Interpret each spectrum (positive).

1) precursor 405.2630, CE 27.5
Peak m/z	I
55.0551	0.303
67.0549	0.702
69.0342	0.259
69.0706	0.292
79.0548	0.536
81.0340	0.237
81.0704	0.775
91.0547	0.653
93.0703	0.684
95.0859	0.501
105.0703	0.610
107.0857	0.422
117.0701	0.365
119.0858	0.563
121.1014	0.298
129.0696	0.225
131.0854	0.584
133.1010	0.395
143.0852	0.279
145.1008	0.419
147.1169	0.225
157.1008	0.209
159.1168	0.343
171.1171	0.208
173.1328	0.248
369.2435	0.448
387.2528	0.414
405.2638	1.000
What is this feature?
The ion is C24H37O5+. Confidence 0.99.
Peak assignments: 55.0551 = C4H7+; 67.0549 = C5H7+; 69.0342 = C4H5O+; 69.0706 = C5H9+; 79.0548 = C6H7+; 81.0340 = C5H5O+; 81.0704 = C6H9+; 91.0547 = C7H7+; 93.0703 = C7H9+; 95.0859 = C7H11+; 105.0703 = C8H9+; 107.0857 = C8H11+; 117.0701 = C9H9+; 119.0858 = C9H11+; 121.1014 = C9H13+; 129.0696 = C10H9+; 131.0854 = C10H11+; 133.1010 = C10H13+; 143.0852 = C11H11+; 145.1008 = C11H13+; 147.1169 = C11H15+; 157.1008 = C12H13+; 159.1168 = C12H15+; 171.1171 = C13H15+; 173.1328 = C13H17+; 369.2435 = C24H33O3+ (loss of 2 H2O); 387.2528 = C24H35O4+ (loss of H2O); 405.2638 = C24H37O5+ precursor

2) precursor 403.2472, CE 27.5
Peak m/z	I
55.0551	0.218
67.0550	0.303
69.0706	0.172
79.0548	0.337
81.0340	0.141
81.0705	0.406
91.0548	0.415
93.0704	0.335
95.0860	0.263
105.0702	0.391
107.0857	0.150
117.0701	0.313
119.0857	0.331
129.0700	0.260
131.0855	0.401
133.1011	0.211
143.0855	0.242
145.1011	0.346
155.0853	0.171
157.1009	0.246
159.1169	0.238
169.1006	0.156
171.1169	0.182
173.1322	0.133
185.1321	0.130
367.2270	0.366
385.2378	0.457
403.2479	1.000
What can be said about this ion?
Ion C24H35O5+, likely [M+H]+ of C24H34O5; structure open. Confidence 0.85.
Peak assignments: 55.0551 = C4H7+; 67.0550 = C5H7+; 69.0706 = C5H9+; 79.0548 = C6H7+; 81.0340 = C5H5O+; 81.0705 = C6H9+; 91.0548 = C7H7+; 93.0704 = C7H9+; 95.0860 = C7H11+; 105.0702 = C8H9+; 107.0857 = C8H11+; 117.0701 = C9H9+; 119.0857 = C9H11+; 129.0700 = C10H9+; 131.0855 = C10H11+; 133.1011 = C10H13+; 143.0855 = C11H11+; 145.1011 = C11H13+; 155.0853 = C12H11+; 157.1009 = C12H13+; 159.1169 = C12H15+; 169.1006 = C13H13+; 171.1169 = C13H15+; 173.1322 = C13H17+; 185.1321 = C14H17+; 367.2270 = C24H31O3+ (loss of 2 H2O); 385.2378 = C24H33O4+ (loss of H2O); 403.2479 = C24H35O5+ precursor
Ranked candidates for C24H34O5 [M+H]+: Macrolactin A, CC1CCCC=CC=CC(O)CC(O)CC=CC=CC(O)CC=CC=CC(=O)O1 (0.15); other (0.85)

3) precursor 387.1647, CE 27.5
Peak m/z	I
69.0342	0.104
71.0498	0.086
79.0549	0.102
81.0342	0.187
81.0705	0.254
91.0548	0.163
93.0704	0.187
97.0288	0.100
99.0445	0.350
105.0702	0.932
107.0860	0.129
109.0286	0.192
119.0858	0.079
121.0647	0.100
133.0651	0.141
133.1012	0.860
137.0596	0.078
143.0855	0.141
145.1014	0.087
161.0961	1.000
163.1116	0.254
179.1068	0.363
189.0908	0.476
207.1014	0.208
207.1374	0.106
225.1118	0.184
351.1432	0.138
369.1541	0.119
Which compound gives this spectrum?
Ion C18H27O9+, likely [M+H]+ of C18H26O9; structure open. Confidence 0.83.
Peak assignments: 69.0342 = C4H5O+; 71.0498 = C4H7O+; 79.0549 = C6H7+; 81.0342 = C5H5O+; 81.0705 = C6H9+; 91.0548 = C7H7+; 93.0704 = C7H9+; 97.0288 = C5H5O2+; 99.0445 = C5H7O2+; 105.0702 = C8H9+; 107.0860 = C8H11+; 109.0286 = C6H5O2+; 119.0858 = C9H11+; 121.0647 = C8H9O+; 133.0651 = C9H9O+; 133.1012 = C10H13+; 137.0596 = C8H9O2+; 143.0855 = C11H11+; 145.1014 = C11H13+; 161.0961 = C11H13O+; 163.1116 = C11H15O+; 179.1068 = C11H15O2+; 189.0908 = C12H13O2+ (loss of C6H14O7); 207.1014 = C12H15O3+ (loss of C6H12O6); 207.1374 = C13H19O2+ (loss of C5H8O7); 225.1118 = C12H17O4+ (loss of C6H10O5); 369.1541 = C18H25O8+ (loss of H2O)

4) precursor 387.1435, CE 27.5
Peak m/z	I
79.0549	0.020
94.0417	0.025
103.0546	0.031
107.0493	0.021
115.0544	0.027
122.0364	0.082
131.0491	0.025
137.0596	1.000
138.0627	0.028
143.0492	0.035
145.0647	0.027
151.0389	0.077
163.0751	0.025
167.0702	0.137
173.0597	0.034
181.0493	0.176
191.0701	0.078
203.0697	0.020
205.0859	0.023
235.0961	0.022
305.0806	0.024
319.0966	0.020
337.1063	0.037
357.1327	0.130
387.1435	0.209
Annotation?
The ion is C21H23O7+. Confidence 1.00.
Peak assignments: 137.0596 = C8H9O2+; 151.0389 = C8H7O3+; 167.0702 = C9H11O3+; 181.0493 = C9H9O4+; 191.0701 = C11H11O3+ (loss of C10H12O4); 387.1435 = C21H23O7+ precursor

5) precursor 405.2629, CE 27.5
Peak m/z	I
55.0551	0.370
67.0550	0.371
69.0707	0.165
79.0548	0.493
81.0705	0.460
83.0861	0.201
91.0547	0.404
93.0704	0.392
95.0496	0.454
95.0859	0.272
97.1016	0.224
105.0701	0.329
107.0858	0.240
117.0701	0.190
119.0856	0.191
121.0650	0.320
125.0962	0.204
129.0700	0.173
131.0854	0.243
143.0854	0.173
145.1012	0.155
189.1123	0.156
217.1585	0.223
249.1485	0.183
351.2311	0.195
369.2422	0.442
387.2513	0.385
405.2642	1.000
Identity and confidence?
The ion is C24H37O5+. Confidence 0.99.
Peak assignments: 55.0551 = C4H7+; 67.0550 = C5H7+; 69.0707 = C5H9+; 79.0548 = C6H7+; 81.0705 = C6H9+; 83.0861 = C6H11+; 91.0547 = C7H7+; 93.0704 = C7H9+; 95.0496 = C6H7O+; 95.0859 = C7H11+; 97.1016 = C7H13+; 105.0701 = C8H9+; 107.0858 = C8H11+; 117.0701 = C9H9+; 119.0856 = C9H11+; 121.0650 = C8H9O+; 125.0962 = C8H13O+; 129.0700 = C10H9+; 131.0854 = C10H11+; 143.0854 = C11H11+; 145.1012 = C11H13+; 189.1123 = C9H17O4+; 217.1585 = C15H21O+ (loss of C9H16O4); 249.1485 = C15H21O3+ (loss of C9H16O2); 369.2422 = C24H33O3+ (loss of 2 H2O); 405.2642 = C24H37O5+ precursor

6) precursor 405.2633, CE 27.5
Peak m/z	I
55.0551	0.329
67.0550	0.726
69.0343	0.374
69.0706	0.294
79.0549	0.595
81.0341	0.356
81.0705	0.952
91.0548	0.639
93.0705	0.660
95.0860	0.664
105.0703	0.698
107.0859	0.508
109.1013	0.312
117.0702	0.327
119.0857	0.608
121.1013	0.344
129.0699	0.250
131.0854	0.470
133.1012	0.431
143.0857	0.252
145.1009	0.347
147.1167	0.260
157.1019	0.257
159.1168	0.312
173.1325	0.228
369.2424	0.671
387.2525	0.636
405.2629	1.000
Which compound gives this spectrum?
The ion is C24H37O5+. Confidence 0.99.
Peak assignments: 55.0551 = C4H7+; 67.0550 = C5H7+; 69.0343 = C4H5O+; 69.0706 = C5H9+; 79.0549 = C6H7+; 81.0341 = C5H5O+; 81.0705 = C6H9+; 91.0548 = C7H7+; 93.0705 = C7H9+; 95.0860 = C7H11+; 105.0703 = C8H9+; 107.0859 = C8H11+; 109.1013 = C8H13+; 117.0702 = C9H9+; 119.0857 = C9H11+; 121.1013 = C9H13+; 129.0699 = C10H9+; 131.0854 = C10H11+; 133.1012 = C10H13+; 143.0857 = C11H11+; 145.1009 = C11H13+; 147.1167 = C11H15+; 157.1019 = C12H13+; 159.1168 = C12H15+; 173.1325 = C13H17+; 369.2424 = C24H33O3+ (loss of 2 H2O); 405.2629 = C24H37O5+ precursor

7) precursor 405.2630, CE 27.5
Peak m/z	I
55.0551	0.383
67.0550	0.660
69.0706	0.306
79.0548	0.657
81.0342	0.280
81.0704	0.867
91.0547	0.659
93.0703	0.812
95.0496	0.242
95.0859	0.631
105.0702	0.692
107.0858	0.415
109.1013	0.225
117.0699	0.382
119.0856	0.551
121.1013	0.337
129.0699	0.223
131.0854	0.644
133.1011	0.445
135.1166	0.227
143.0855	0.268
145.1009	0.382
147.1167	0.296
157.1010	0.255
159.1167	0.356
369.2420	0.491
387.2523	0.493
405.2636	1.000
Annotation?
The ion is C24H37O5+. Confidence 0.99.
Peak assignments: 55.0551 = C4H7+; 67.0550 = C5H7+; 69.0706 = C5H9+; 79.0548 = C6H7+; 81.0342 = C5H5O+; 81.0704 = C6H9+; 91.0547 = C7H7+; 93.0703 = C7H9+; 95.0496 = C6H7O+; 95.0859 = C7H11+; 105.0702 = C8H9+; 107.0858 = C8H11+; 109.1013 = C8H13+; 117.0699 = C9H9+; 119.0856 = C9H11+; 121.1013 = C9H13+; 129.0699 = C10H9+; 131.0854 = C10H11+; 133.1011 = C10H13+; 135.1166 = C10H15+; 143.0855 = C11H11+; 145.1009 = C11H13+; 147.1167 = C11H15+; 157.1010 = C12H13+; 159.1167 = C12H15+; 405.2636 = C24H37O5+ precursor

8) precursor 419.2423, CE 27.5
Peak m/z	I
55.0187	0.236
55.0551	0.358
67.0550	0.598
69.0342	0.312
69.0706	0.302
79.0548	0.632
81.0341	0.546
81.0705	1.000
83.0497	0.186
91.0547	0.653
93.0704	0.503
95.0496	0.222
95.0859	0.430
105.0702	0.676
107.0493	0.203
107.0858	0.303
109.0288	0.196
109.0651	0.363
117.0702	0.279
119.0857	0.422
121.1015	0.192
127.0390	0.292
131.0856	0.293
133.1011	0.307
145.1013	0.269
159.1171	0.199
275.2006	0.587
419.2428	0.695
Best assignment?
The ion is C24H35O6+. Confidence 0.99.
Peak assignments: 55.0187 = C3H3O+; 55.0551 = C4H7+; 67.0550 = C5H7+; 69.0342 = C4H5O+; 69.0706 = C5H9+; 79.0548 = C6H7+; 81.0341 = C5H5O+; 81.0705 = C6H9+; 83.0497 = C5H7O+; 91.0547 = C7H7+; 93.0704 = C7H9+; 95.0496 = C6H7O+; 95.0859 = C7H11+; 105.0702 = C8H9+; 107.0493 = C7H7O+; 107.0858 = C8H11+; 109.0288 = C6H5O2+; 109.0651 = C7H9O+; 117.0702 = C9H9+; 119.0857 = C9H11+; 121.1015 = C9H13+; 127.0390 = C6H7O3+; 131.0856 = C10H11+; 133.1011 = C10H13+; 145.1013 = C11H13+; 159.1171 = C12H15+; 275.2006 = C18H27O2+ (loss of C6H8O4); 419.2428 = C24H35O6+ precursor

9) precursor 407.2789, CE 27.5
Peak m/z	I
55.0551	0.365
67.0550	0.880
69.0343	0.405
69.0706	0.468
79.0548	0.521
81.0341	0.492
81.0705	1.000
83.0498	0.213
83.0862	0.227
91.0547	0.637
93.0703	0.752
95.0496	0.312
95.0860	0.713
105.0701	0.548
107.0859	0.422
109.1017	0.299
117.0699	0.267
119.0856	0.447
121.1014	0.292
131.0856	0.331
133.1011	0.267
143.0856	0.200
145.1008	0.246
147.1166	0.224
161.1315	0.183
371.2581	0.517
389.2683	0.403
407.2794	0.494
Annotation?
The ion is C24H39O5+. Confidence 1.00.
Peak assignments: 55.0551 = C4H7+; 67.0550 = C5H7+; 69.0343 = C4H5O+; 69.0706 = C5H9+; 79.0548 = C6H7+; 81.0341 = C5H5O+; 81.0705 = C6H9+; 83.0498 = C5H7O+; 83.0862 = C6H11+; 91.0547 = C7H7+; 93.0703 = C7H9+; 95.0496 = C6H7O+; 95.0860 = C7H11+; 105.0701 = C8H9+; 107.0859 = C8H11+; 109.1017 = C8H13+; 117.0699 = C9H9+; 119.0856 = C9H11+; 121.1014 = C9H13+; 131.0856 = C10H11+; 133.1011 = C10H13+; 143.0856 = C11H11+; 145.1008 = C11H13+; 147.1166 = C11H15+; 371.2581 = C24H35O3+ (loss of 2 H2O); 389.2683 = C24H37O4+ (loss of H2O); 407.2794 = C24H39O5+ precursor

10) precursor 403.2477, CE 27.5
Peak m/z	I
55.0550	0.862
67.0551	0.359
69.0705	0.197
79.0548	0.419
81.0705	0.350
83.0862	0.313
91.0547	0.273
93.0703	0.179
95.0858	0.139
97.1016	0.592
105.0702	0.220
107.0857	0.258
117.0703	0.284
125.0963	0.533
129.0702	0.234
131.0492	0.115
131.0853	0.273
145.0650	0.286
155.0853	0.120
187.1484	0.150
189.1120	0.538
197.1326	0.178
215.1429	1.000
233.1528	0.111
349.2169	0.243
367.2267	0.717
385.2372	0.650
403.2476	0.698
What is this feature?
The ion is C24H35O5+. Confidence 0.99.
Peak assignments: 55.0550 = C4H7+; 67.0551 = C5H7+; 69.0705 = C5H9+; 79.0548 = C6H7+; 81.0705 = C6H9+; 83.0862 = C6H11+; 91.0547 = C7H7+; 93.0703 = C7H9+; 95.0858 = C7H11+; 97.1016 = C7H13+; 105.0702 = C8H9+; 107.0857 = C8H11+; 117.0703 = C9H9+; 125.0963 = C8H13O+; 129.0702 = C10H9+; 131.0492 = C9H7O+; 131.0853 = C10H11+; 145.0650 = C10H9O+; 155.0853 = C12H11+; 187.1484 = C14H19+; 189.1120 = C9H17O4+; 197.1326 = C15H17+; 215.1429 = C15H19O+ (loss of C9H16O4); 349.2169 = C24H29O2+ (loss of 3 H2O); 367.2267 = C24H31O3+ (loss of 2 H2O); 385.2372 = C24H33O4+ (loss of H2O); 403.2476 = C24H35O5+ precursor

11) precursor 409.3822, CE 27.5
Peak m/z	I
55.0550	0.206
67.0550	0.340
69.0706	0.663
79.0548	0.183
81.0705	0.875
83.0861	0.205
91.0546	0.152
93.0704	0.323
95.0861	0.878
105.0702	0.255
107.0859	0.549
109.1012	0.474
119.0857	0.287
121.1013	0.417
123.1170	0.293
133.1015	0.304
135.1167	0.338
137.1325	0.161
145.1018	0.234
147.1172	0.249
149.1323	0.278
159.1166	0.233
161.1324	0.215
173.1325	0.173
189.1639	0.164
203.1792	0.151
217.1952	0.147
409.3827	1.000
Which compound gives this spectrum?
The ion is C30H49+. Confidence 1.00.
Peak assignments: 55.0550 = C4H7+; 67.0550 = C5H7+; 69.0706 = C5H9+; 79.0548 = C6H7+; 81.0705 = C6H9+; 83.0861 = C6H11+; 91.0546 = C7H7+; 93.0704 = C7H9+; 95.0861 = C7H11+; 105.0702 = C8H9+; 107.0859 = C8H11+; 109.1012 = C8H13+; 119.0857 = C9H11+; 121.1013 = C9H13+; 123.1170 = C9H15+; 133.1015 = C10H13+; 135.1167 = C10H15+; 137.1325 = C10H17+; 145.1018 = C11H13+; 147.1172 = C11H15+; 149.1323 = C11H17+; 159.1166 = C12H15+; 161.1324 = C12H17+; 173.1325 = C13H17+; 189.1639 = C14H21+; 203.1792 = C15H23+; 217.1952 = C16H25+ (loss of C14H24); 409.3827 = C30H49+ precursor

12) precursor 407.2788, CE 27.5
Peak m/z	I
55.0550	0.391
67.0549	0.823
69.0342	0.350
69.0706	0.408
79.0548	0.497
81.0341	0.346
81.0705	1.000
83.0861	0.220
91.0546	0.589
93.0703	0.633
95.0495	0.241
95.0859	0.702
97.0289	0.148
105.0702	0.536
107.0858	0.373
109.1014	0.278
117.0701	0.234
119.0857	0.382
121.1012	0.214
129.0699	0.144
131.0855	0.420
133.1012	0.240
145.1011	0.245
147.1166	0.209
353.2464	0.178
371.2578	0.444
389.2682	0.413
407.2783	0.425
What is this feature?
The ion is C24H39O5+. Confidence 1.00.
Peak assignments: 55.0550 = C4H7+; 67.0549 = C5H7+; 69.0342 = C4H5O+; 69.0706 = C5H9+; 79.0548 = C6H7+; 81.0341 = C5H5O+; 81.0705 = C6H9+; 83.0861 = C6H11+; 91.0546 = C7H7+; 93.0703 = C7H9+; 95.0495 = C6H7O+; 95.0859 = C7H11+; 97.0289 = C5H5O2+; 105.0702 = C8H9+; 107.0858 = C8H11+; 109.1014 = C8H13+; 117.0701 = C9H9+; 119.0857 = C9H11+; 121.1012 = C9H13+; 129.0699 = C10H9+; 131.0855 = C10H11+; 133.1012 = C10H13+; 145.1011 = C11H13+; 147.1166 = C11H15+; 371.2578 = C24H35O3+ (loss of 2 H2O); 407.2783 = C24H39O5+ precursor

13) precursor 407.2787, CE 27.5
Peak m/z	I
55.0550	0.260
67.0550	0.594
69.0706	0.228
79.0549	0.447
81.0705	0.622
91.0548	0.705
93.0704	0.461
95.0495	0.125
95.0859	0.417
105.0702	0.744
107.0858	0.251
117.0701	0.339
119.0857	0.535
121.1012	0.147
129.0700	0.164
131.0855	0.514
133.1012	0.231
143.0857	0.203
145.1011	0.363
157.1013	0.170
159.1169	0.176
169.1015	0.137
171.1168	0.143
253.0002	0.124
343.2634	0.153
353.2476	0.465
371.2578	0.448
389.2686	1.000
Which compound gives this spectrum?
Ion C24H39O5+, likely [M+H]+ of C24H38O5; structure open. Confidence 0.75.
Peak assignments: 55.0550 = C4H7+; 67.0550 = C5H7+; 69.0706 = C5H9+; 79.0549 = C6H7+; 81.0705 = C6H9+; 91.0548 = C7H7+; 93.0704 = C7H9+; 95.0495 = C6H7O+; 95.0859 = C7H11+; 105.0702 = C8H9+; 107.0858 = C8H11+; 117.0701 = C9H9+; 119.0857 = C9H11+; 121.1012 = C9H13+; 129.0700 = C10H9+; 131.0855 = C10H11+; 133.1012 = C10H13+; 143.0857 = C11H11+; 145.1011 = C11H13+; 157.1013 = C12H13+; 159.1169 = C12H15+; 169.1015 = C13H13+; 171.1168 = C13H15+; 343.2634 = C23H35O2+ (loss of CH2O2 + H2O); 353.2476 = C24H33O2+ (loss of 3 H2O); 371.2578 = C24H35O3+ (loss of 2 H2O); 389.2686 = C24H37O4+ (loss of H2O)

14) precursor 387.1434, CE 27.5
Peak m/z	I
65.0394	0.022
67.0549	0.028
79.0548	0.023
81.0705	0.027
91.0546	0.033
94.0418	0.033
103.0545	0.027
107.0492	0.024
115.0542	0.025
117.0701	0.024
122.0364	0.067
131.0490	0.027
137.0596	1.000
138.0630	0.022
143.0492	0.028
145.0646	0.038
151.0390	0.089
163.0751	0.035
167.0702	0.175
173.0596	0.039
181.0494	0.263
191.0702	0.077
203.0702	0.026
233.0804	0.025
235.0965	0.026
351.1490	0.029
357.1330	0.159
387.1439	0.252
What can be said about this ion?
The ion is C21H23O7+. Confidence 1.00.
Peak assignments: 137.0596 = C8H9O2+; 151.0390 = C8H7O3+; 167.0702 = C9H11O3+; 181.0494 = C9H9O4+; 191.0702 = C11H11O3+ (loss of C10H12O4); 357.1330 = C20H21O6+ (loss of CH2O); 387.1439 = C21H23O7+ precursor

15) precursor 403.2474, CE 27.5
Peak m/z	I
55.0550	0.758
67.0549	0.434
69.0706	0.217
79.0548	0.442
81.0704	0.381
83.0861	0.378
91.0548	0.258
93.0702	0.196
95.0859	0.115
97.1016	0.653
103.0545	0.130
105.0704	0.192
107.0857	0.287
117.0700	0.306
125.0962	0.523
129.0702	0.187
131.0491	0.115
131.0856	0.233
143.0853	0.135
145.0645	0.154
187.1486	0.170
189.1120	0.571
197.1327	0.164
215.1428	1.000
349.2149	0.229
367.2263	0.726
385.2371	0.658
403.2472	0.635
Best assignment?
The ion is C24H35O5+. Confidence 0.99.
Peak assignments: 55.0550 = C4H7+; 67.0549 = C5H7+; 69.0706 = C5H9+; 79.0548 = C6H7+; 81.0704 = C6H9+; 83.0861 = C6H11+; 91.0548 = C7H7+; 93.0702 = C7H9+; 95.0859 = C7H11+; 97.1016 = C7H13+; 103.0545 = C8H7+; 105.0704 = C8H9+; 107.0857 = C8H11+; 117.0700 = C9H9+; 125.0962 = C8H13O+; 129.0702 = C10H9+; 131.0491 = C9H7O+; 131.0856 = C10H11+; 143.0853 = C11H11+; 145.0645 = C10H9O+; 187.1486 = C14H19+; 189.1120 = C9H17O4+; 197.1327 = C15H17+; 215.1428 = C15H19O+ (loss of C9H16O4); 385.2371 = C24H33O4+ (loss of H2O); 403.2472 = C24H35O5+ precursor

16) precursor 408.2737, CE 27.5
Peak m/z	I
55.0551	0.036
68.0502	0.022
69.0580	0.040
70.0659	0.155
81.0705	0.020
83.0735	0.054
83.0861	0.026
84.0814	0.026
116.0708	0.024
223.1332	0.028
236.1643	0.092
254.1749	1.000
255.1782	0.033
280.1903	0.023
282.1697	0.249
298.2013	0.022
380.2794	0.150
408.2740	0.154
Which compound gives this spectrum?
Best ion formula, uncertain: C23H38NO5+. Confidence 0.51.
Peak assignments: 70.0659 = C4H8N+; 236.1643 = C14H22NO2+ (loss of C9H16O3); 254.1749 = C14H24NO3+ (loss of C9H14O2); 282.1697 = C15H24NO4+ (loss of C8H14O); 380.2794 = C22H38NO4+ (loss of CO); 408.2740 = C23H38NO5+ precursor

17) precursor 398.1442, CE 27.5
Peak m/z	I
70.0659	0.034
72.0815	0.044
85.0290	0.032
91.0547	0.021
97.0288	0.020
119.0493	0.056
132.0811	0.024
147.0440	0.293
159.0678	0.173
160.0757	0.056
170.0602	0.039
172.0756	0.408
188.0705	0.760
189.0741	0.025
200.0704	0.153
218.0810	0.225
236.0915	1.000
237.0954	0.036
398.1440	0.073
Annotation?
Ion C18H24NO9+, likely [M+H]+ of C18H23NO9; structure open. Confidence 0.96.
Peak assignments: 72.0815 = C4H10N+; 119.0493 = C8H7O+; 147.0440 = C9H7O2+; 159.0678 = C10H9NO+•; 160.0757 = C10H10NO+; 172.0756 = C11H10NO+; 188.0705 = C11H10NO2+; 200.0704 = C12H10NO2+ (loss of C6H14O7); 218.0810 = C12H12NO3+ (loss of C6H12O6); 236.0915 = C12H14NO4+ (loss of C6H10O5); 398.1440 = C18H24NO9+ precursor

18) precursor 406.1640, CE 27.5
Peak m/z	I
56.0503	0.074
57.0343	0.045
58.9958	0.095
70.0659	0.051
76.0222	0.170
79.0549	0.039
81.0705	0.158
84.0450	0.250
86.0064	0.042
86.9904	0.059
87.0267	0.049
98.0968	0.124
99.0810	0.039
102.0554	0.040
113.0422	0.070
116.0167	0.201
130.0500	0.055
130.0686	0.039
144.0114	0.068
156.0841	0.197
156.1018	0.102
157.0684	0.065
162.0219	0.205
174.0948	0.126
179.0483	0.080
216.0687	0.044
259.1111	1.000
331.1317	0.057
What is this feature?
Ion C16H28N3O7S+, likely [M+H]+ of C16H27N3O7S; structure open. Likely class: Carboxylic acids and derivatives. Confidence 0.93.
Peak assignments: 56.0503 = C3H6N+; 57.0343 = C3H5O+; 58.9958 = C2H3S+; 70.0659 = C4H8N+; 76.0222 = C2H6NS+; 81.0705 = C6H9+; 84.0450 = C4H6NO+; 86.0064 = C3H4NS+; 86.9904 = C3H3OS+; 87.0267 = C4H7S+; 98.0968 = C6H12N+; 102.0554 = C4H8NO2+; 113.0422 = C6H9S+; 116.0167 = C4H6NOS+; 130.0500 = C5H8NO3+; 144.0114 = C5H6NO2S+; 156.0841 = C8H14NS+; 156.1018 = C8H14NO2+; 157.0684 = C8H13OS+; 162.0219 = C5H8NO3S+; 174.0948 = C8H16NOS+; 179.0483 = C5H11N2O3S+; 259.1111 = C11H19N2O3S+ (loss of C5H9NO4)
Ranked candidates for C16H27N3O7S [M+H]+: CCCC(CC=O)SCC(NC(=O)CCC(N)C(=O)O)C(=O)NCC(=O)O (0.30); other (0.70)

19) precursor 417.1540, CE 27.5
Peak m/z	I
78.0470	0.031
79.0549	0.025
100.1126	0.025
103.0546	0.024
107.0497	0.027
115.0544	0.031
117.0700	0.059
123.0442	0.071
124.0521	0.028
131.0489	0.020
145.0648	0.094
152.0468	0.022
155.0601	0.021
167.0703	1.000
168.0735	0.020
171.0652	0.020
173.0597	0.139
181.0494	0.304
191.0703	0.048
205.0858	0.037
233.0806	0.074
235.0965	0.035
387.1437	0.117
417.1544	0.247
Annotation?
The ion is C22H25O8+. Confidence 0.99.
Peak assignments: 117.0700 = C9H9+; 123.0442 = C7H7O2+; 145.0648 = C10H9O+; 167.0703 = C9H11O3+; 173.0597 = C11H9O2+; 181.0494 = C9H9O4+; 191.0703 = C11H11O3+; 233.0806 = C13H13O4+ (loss of C9H12O4); 387.1437 = C21H23O7+ (loss of CH2O); 417.1544 = C22H25O8+ precursor
Ranked candidates for C22H26O9 [M+H-H2O]+: Ciwujiatone, COc1cc(C(=O)C2COC(c3cc(OC)c(O)c(OC)c3)C2CO)cc(OC)c1O (0.34); other (0.66)

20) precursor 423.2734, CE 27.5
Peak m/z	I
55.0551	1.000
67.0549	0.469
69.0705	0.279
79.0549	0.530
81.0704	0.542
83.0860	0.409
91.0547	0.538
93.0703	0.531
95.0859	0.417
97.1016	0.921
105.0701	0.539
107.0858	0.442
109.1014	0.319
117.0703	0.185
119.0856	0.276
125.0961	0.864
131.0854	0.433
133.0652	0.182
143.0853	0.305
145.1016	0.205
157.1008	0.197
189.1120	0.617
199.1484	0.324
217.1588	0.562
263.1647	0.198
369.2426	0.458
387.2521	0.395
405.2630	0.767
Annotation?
The ion is C24H39O6+. Confidence 0.96.
Peak assignments: 55.0551 = C4H7+; 67.0549 = C5H7+; 69.0705 = C5H9+; 79.0549 = C6H7+; 81.0704 = C6H9+; 83.0860 = C6H11+; 91.0547 = C7H7+; 93.0703 = C7H9+; 95.0859 = C7H11+; 97.1016 = C7H13+; 105.0701 = C8H9+; 107.0858 = C8H11+; 109.1014 = C8H13+; 117.0703 = C9H9+; 119.0856 = C9H11+; 125.0961 = C8H13O+; 131.0854 = C10H11+; 133.0652 = C9H9O+; 143.0853 = C11H11+; 145.1016 = C11H13+; 157.1008 = C12H13+; 189.1120 = C9H17O4+; 199.1484 = C15H19+; 217.1588 = C15H21O+; 263.1647 = C16H23O3+ (loss of C8H16O3); 369.2426 = C24H33O3+ (loss of 3 H2O)

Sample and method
Study organism: Passiflora edulis
Mass spectrometer: Q Exactive
Title: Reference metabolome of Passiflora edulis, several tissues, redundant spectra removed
